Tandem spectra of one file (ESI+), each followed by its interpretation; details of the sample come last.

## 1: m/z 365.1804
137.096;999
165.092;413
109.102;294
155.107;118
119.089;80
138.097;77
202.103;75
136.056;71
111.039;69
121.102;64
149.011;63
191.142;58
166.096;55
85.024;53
Composition C16H29O9+; not identified further. This ion alone may not settle the call. Confidence 0.94. Observed at 3.3 min.

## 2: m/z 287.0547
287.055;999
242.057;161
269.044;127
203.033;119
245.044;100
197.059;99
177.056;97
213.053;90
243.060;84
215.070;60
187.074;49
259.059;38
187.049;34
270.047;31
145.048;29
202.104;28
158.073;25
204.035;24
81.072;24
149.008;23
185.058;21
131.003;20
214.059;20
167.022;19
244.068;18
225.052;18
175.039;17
Composition C15H11O6+; not identified further. Confidence 1.00. Observed at 3.4 min.

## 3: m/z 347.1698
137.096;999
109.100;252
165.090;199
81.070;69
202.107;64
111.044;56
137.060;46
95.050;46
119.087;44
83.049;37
Composition C16H27O8+; not identified further. Confidence 0.99. Observed at 3.3 min.

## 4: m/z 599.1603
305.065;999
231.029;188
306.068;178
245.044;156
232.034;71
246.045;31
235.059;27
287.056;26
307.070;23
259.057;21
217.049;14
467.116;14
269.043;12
Composition C26H31O16+; not identified further. Confidence 0.98. Observed at 2.6 min.

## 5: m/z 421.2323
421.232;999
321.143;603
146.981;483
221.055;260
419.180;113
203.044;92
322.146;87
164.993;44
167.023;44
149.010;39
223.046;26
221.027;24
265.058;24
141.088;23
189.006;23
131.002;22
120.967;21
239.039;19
Likely formula C18H39O7P ([M+Na]+, ion C18H39NaO7P+). Confidence 0.97. Observed at 6.8 min.
Chance of each structure for C18H39O7P [M+Na]+: Tri(butoxyethyl)phosphate, CCCCOCCOP(=O)(OCCOCCCC)OCCOCCCC (0.17) | none of these (0.83)

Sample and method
Sample origin: Malus domestica
Mass spectrometer: maXis
Sample: strain: Fuji; material: apple cider; extract: ethanol-water (9:1); method: maXis Impact HD, C18, positive
